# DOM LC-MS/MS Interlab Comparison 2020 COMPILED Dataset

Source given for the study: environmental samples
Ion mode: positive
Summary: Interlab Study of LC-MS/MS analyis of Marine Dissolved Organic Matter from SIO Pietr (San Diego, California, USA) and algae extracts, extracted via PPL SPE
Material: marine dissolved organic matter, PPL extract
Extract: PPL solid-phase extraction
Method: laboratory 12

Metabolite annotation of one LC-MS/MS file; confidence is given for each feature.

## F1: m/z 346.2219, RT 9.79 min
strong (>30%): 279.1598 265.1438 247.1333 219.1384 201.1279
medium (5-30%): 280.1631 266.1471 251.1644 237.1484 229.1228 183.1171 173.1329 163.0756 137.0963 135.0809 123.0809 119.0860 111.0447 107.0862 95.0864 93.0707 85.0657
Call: C17H32NO6+; most likely C17H28O6 as [M+NH4]+. No structure assigned.
Peak assignments: 279.1598 = C16H23O4+ loss of CH9NO2; 265.1438 = C15H21O4+ loss of C2H11NO2; 251.1644 = C15H23O3+ loss of C2H9NO3; 247.1333 = C15H19O3+ loss of C2H13NO3; 229.1228 = C15H17O2+; 219.1384 = C14H19O2+; 201.1279 = C14H17O+; 183.1171 = C14H15+; 173.1329 = C13H17+; 163.0756 = C10H11O2+; 137.0963 = C9H13O+; 119.0860 = C9H11+; 111.0447 = C6H7O2+; 107.0862 = C8H11+; 95.0864 = C7H11+; 93.0707 = C7H9+; 85.0657 = C5H9O+

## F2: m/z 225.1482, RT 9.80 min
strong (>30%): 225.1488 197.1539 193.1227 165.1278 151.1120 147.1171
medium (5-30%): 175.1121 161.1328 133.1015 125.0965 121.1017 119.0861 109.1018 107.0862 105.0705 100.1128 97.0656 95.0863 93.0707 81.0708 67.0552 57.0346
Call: The ion is C13H21O3+.
Peak assignments: 225.1488 = C13H21O3+ (precursor); 197.1539 = C12H21O2+ loss of CO; 193.1227 = C12H17O2+ loss of CH4O; 175.1121 = C12H15O+ loss of CH6O2; 165.1278 = C11H17O+ loss of C2H4O2; 161.1328 = C12H17+ loss of CH2O2 + H2O; 151.1120 = C10H15O+ loss of C3H6O2; 147.1171 = C11H15+ loss of C2H6O3; 125.0965 = C8H13O+; 119.0861 = C9H11+; 109.1018 = C8H13+; 107.0862 = C8H11+; 105.0705 = C8H9+; 97.0656 = C6H9O+; 95.0863 = C7H11+; 93.0707 = C7H9+; 81.0708 = C6H9+; 67.0552 = C5H7+; 57.0346 = C3H5O+

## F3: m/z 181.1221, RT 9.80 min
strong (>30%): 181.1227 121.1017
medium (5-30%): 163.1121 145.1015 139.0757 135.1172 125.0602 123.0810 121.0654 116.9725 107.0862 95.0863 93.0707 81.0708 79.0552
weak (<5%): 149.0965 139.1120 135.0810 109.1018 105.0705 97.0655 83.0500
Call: Dihydroactinidiolide, C11H16O2, [M+H]+, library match (level 2). SMILES CC1(C)CCCC2(C)OC(=O)C=C12 A positional isomer or stereoisomer could give the same spectrum.
Peak assignments: 181.1227 = C11H17O2+ (precursor); 163.1121 = C11H15O+ loss of H2O; 139.0757 = C8H11O2+ loss of C3H6; 135.1172 = C10H15+ loss of CH2O2; 125.0602 = C7H9O2+ loss of C4H8; 121.0654 = C8H9O+ loss of C3H8O; 109.1018 = C8H13+ loss of C3H4O2; 107.0862 = C8H11+ loss of C3H6O2; 105.0705 = C8H9+ loss of C3H8O2; 97.0655 = C6H9O+ loss of C5H8O; 95.0863 = C7H11+ loss of C4H6O2; 93.0707 = C7H9+ loss of C4H8O2; 81.0708 = C6H9+; 79.0552 = C6H7+

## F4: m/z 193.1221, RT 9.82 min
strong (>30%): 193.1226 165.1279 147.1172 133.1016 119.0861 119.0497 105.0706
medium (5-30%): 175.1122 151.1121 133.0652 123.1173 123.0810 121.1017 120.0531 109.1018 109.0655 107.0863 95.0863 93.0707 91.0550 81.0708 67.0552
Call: The ion is C12H17O2+.
Peak assignments: 193.1226 = C12H17O2+ (precursor); 175.1122 = C12H15O+ loss of H2O; 165.1279 = C11H17O+ loss of CO; 151.1121 = C10H15O+ loss of C2H2O; 147.1172 = C11H15+ loss of CH2O2; 133.0652 = C9H9O+ loss of C3H8O; 123.1173 = C9H15+ loss of C3H2O2; 119.0861 = C9H11+ loss of C3H6O2; 119.0497 = C8H7O+ loss of C4H10O; 109.1018 = C8H13+ loss of C4H4O2; 109.0655 = C7H9O+ loss of C5H8O; 107.0863 = C8H11+ loss of C4H6O2; 105.0706 = C8H9+ loss of C4H8O2; 95.0863 = C7H11+ loss of C5H6O2; 93.0707 = C7H9+; 91.0550 = C7H7+; 81.0708 = C6H9+; 67.0552 = C5H7+

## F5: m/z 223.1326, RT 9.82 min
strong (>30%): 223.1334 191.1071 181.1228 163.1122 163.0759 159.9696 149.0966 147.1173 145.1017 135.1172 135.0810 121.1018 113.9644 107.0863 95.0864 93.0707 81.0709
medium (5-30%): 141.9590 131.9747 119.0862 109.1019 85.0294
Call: The ion is C13H19O3+.
Peak assignments: 223.1334 = C13H19O3+ (precursor); 191.1071 = C12H15O2+ loss of CH4O; 181.1228 = C11H17O2+ loss of C2H2O; 163.1122 = C11H15O+ loss of C2H4O2; 163.0759 = C10H11O2+ loss of C3H8O; 149.0966 = C10H13O+ loss of C3H6O2; 147.1173 = C11H15+ loss of C2H4O3; 135.1172 = C10H15+ loss of C3H4O3; 119.0862 = C9H11+; 109.1019 = C8H13+; 107.0863 = C8H11+; 95.0864 = C7H11+; 93.0707 = C7H9+; 85.0294 = C4H5O2+; 81.0709 = C6H9+

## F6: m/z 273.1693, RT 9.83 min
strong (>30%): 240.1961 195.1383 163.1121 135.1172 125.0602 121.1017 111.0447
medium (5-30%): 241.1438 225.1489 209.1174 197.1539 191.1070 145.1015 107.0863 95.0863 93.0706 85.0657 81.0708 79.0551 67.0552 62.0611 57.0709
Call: C14H25O5+; most likely C14H24O5 as [M+H]+. No structure assigned.
Peak assignments: 241.1438 = C13H21O4+ loss of CH4O; 225.1489 = C13H21O3+ loss of CH4O2; 209.1174 = C12H17O3+ loss of C2H8O2; 197.1539 = C12H21O2+ loss of C2H4O3; 195.1383 = C12H19O2+ loss of C2H6O3; 191.1070 = C12H15O2+ loss of C2H10O3; 163.1121 = C11H15O+; 135.1172 = C10H15+; 125.0602 = C7H9O2+; 111.0447 = C6H7O2+; 107.0863 = C8H11+; 95.0863 = C7H11+; 93.0706 = C7H9+; 85.0657 = C5H9O+; 81.0708 = C6H9+; 79.0551 = C6H7+; 67.0552 = C5H7+; 57.0709 = C4H9+

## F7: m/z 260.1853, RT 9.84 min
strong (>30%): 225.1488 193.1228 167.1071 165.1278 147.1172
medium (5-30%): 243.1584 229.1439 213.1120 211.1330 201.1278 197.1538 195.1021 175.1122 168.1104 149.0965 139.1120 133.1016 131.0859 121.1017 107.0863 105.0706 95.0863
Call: C13H26NO4+; most likely C13H22O4 as [M+NH4]+. No structure assigned.
Peak assignments: 229.1439 = C12H21O4+ loss of CH5N; 225.1488 = C13H21O3+ loss of H2O + NH3; 211.1330 = C12H19O3+ loss of CH7NO; 197.1538 = C12H21O2+ loss of CH5NO2; 193.1228 = C12H17O2+ loss of CH9NO2; 175.1122 = C12H15O+ loss of CH11NO3; 167.1071 = C10H15O2+ loss of C3H11NO2; 165.1278 = C11H17O+ loss of C2H9NO3; 149.0965 = C10H13O+; 147.1172 = C11H15+; 139.1120 = C9H15O+; 131.0859 = C10H11+; 107.0863 = C8H11+; 105.0706 = C8H9+; 95.0863 = C7H11+

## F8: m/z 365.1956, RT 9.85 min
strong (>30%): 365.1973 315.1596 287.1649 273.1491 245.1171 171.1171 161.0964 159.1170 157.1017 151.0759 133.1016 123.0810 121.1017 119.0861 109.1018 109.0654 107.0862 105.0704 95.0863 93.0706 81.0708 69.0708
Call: The ion is C20H29O6+.
Peak assignments: 365.1973 = C20H29O6+ (precursor); 315.1596 = C19H23O4+ loss of CH6O2; 287.1649 = C18H23O3+ loss of C2H6O3; 273.1491 = C17H21O3+ loss of C3H8O3; 171.1171 = C13H15+; 161.0964 = C11H13O+; 159.1170 = C12H15+; 157.1017 = C12H13+; 151.0759 = C9H11O2+; 119.0861 = C9H11+; 109.1018 = C8H13+; 109.0654 = C7H9O+; 107.0862 = C8H11+; 105.0704 = C8H9+; 95.0863 = C7H11+; 93.0706 = C7H9+; 81.0708 = C6H9+; 69.0708 = C5H9+
